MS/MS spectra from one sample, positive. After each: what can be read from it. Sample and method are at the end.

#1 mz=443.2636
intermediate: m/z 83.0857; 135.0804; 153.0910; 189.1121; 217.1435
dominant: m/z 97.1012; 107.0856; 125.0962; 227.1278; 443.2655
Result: Composition C23H39O8+; not identified further. (p = 0.94). tR 5.2 min.
Peak assignments: 83.0857 C6H11+ | 97.1012 C7H13+ | 107.0856 C8H11+ | 125.0962 C8H13O+ | 135.0804 C9H11O+ | 153.0910 C9H13O2+ | 189.1121 C9H17O4+ | 217.1435 C11H21O4+ | 227.1278 C12H19O4+ | 443.2655 C23H39O8+ precursor

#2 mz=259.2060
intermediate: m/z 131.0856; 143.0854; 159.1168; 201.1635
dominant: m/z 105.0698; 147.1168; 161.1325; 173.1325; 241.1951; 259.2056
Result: Composition C18H27O+; not identified further. Class: Fatty Acyls. (p = 1.00). tR 5.2 min.
Peak assignments: 105.0698 C8H9+ | 131.0856 C10H11+ | 143.0854 C11H11+ | 147.1168 C11H15+ | 159.1168 C12H15+ | 161.1325 C12H17+ loss of C6H10O | 173.1325 C13H17+ loss of C5H10O | 201.1635 C15H21+ loss of C3H6O | 241.1951 C18H25+ loss of H2O | 259.2056 C18H27O+ precursor

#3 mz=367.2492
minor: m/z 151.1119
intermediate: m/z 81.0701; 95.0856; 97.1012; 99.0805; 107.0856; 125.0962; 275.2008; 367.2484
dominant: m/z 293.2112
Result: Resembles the [M+H-H2O]+ spectrum of FA 18:2;O3 (m/z 311.2217); the precursor differs by +C3H4O. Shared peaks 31, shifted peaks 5. Ion formula C21H35O5+. The scaffold is a hypothesis. tR 5.3 min.
Peak assignments: 81.0701 C6H9+ | 95.0856 C7H11+ | 97.1012 C7H13+ | 107.0856 C8H11+ | 125.0962 C8H13O+ | 151.1119 C10H15O+ | 275.2008 C18H27O2+ loss of C3H8O3 | 293.2112 C18H29O3+ loss of C3H6O2 | 367.2484 C21H35O5+ precursor

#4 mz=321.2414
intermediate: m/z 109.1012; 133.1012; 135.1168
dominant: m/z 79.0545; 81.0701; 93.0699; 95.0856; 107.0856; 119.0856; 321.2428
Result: Composition C20H33O3+; not identified further. (p = 1.00). tR 5.3 min.
Peak assignments: 79.0545 C6H7+ | 81.0701 C6H9+ | 93.0699 C7H9+ | 95.0856 C7H11+ | 107.0856 C8H11+ | 109.1012 C8H13+ | 119.0856 C9H11+ | 133.1012 C10H13+ | 135.1168 C10H15+ | 321.2428 C20H33O3+ precursor

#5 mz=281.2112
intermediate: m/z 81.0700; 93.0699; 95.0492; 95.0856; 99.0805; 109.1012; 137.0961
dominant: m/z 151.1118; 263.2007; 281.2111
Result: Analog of FA 18:2;O; mass difference -16.0313, -CH4. 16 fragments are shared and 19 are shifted. Formula C17H28O3, [M+H]+. The link is tentative. tR 5.3 min.
Peak assignments: 81.0700 C6H9+ | 93.0699 C7H9+ | 95.0492 C6H7O+ | 95.0856 C7H11+ | 99.0805 C6H11O+ | 109.1012 C8H13+ | 137.0961 C9H13O+ | 151.1118 C10H15O+ | 263.2007 C17H27O2+ loss of H2O | 281.2111 C17H29O3+ precursor

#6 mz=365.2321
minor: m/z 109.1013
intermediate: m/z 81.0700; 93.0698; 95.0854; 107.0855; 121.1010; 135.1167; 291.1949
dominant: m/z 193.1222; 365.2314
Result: Composition C21H33O5+; not identified further. (p = 0.95). tR 5.4 min.
Peak assignments: 81.0700 C6H9+ | 93.0698 C7H9+ | 95.0854 C7H11+ | 107.0855 C8H11+ | 109.1013 C8H13+ | 121.1010 C9H13+ | 135.1167 C10H15+ | 193.1222 C12H17O2+ | 291.1949 C18H27O3+ loss of C3H6O2 | 365.2314 C21H33O5+ precursor

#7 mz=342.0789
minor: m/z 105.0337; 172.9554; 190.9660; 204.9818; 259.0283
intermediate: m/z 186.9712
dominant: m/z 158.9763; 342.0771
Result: [M+H]+ of C15H17Cl2N3O2: Propiconazole, CCCC1COC(Cn2cncn2)(c2ccc(Cl)cc2Cl)O1. (p = 0.95). tR 5.5 min.
Peak assignments: 158.9763 C7H5Cl2+ | 186.9712 C8H5Cl2O+ | 204.9818 C8H7Cl2O2+ | 342.0771 C15H18Cl2N3O2+ precursor
Ranked candidates for C15H17Cl2N3O2 [M+H]+: Propiconazole, CCCC1COC(Cn2cncn2)(c2ccc(Cl)cc2Cl)O1: 95% | none of these: 5%

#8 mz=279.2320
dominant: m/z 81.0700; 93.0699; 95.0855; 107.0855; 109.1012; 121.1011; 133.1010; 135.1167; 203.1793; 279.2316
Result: Composition C18H31O2+; not identified further. (p = 1.00). tR 5.5 min.
Peak assignments: 81.0700 C6H9+ | 93.0699 C7H9+ | 95.0855 C7H11+ | 107.0855 C8H11+ | 109.1012 C8H13+ | 121.1011 C9H13+ | 133.1010 C10H13+ | 135.1167 C10H15+ | 203.1793 C15H23+ loss of C3H8O2 | 279.2316 C18H31O2+ precursor

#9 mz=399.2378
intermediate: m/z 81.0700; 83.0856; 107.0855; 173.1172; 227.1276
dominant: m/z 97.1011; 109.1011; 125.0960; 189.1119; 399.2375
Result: Composition C21H35O7+; not identified further. Possibly formed in the source. (p = 0.94). tR 5.5 min.
Peak assignments: 81.0700 C6H9+ | 83.0856 C6H11+ | 97.1011 C7H13+ | 107.0855 C8H11+ | 109.1011 C8H13+ | 125.0960 C8H13O+ | 173.1172 C9H17O3+ | 189.1119 C9H17O4+ | 227.1276 C12H19O4+ | 399.2375 C21H35O7+ precursor

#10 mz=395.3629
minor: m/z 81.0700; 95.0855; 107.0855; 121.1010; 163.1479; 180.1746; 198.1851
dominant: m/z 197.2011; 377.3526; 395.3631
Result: Tentative composition C24H47N2O2+. (p = 0.78). tR 5.5 min.
Peak assignments: 81.0700 C6H9+ | 95.0855 C7H11+ | 107.0855 C8H11+ | 121.1010 C9H13+ | 180.1746 C12H22N+ | 197.2011 C12H25N2+ | 198.1851 C12H24NO+ | 377.3526 C24H45N2O+ loss of H2O | 395.3631 C24H47N2O2+ precursor

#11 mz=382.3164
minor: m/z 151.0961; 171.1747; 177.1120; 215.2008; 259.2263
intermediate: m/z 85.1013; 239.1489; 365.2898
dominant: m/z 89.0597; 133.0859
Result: Ion C19H44NO6+, likely [M+NH4]+ of C19H40O6; structure open. (p = 1.00). tR 5.5 min.
Peak assignments: 85.1013 C6H13+ | 89.0597 C4H9O2+ | 133.0859 C6H13O3+ | 177.1120 C8H17O4+ | 239.1489 C10H23O6+ | 365.2898 C19H41O6+ loss of NH3
Ranked candidates for C19H40O6 [M+NH4]+: 3,6,9,12,15-Pentaoxatetracosan-1-ol, CCCCCCCCCOCCOCCOCCOCCOCCO: 30% | CC(C)CCCCCCOCCOCCOCCOCCOCCO: 5% | CCCCCC(C)CCOCCOCCOCCOCCOCCO: 3% | none of these: 62%

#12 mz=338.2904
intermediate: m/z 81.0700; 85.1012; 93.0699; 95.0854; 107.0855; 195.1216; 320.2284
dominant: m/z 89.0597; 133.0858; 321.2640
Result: Ion C17H40NO5+, likely [M+NH4]+ of C17H36O5; structure open. (p = 0.96). tR 5.5 min.
Peak assignments: 81.0700 C6H9+ | 85.1012 C6H13+ | 93.0699 C7H9+ | 95.0854 C7H11+ | 107.0855 C8H11+ | 321.2640 C17H37O5+ loss of NH3
Ranked candidates for C17H36O5 [M+NH4]+: 2-[2-[2-(2-nonoxyethoxy)ethoxy]ethoxy]ethanol, CCCCCCCCCOCCOCCOCCOCCO: 13% | none of these: 87%

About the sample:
Source given for the study: Homo sapiens
MS platform: Q Exactive
Study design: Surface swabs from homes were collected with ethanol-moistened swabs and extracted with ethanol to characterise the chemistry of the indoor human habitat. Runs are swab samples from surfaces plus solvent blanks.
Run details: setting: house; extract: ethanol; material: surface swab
Study: Homechem LCMS data
Tags: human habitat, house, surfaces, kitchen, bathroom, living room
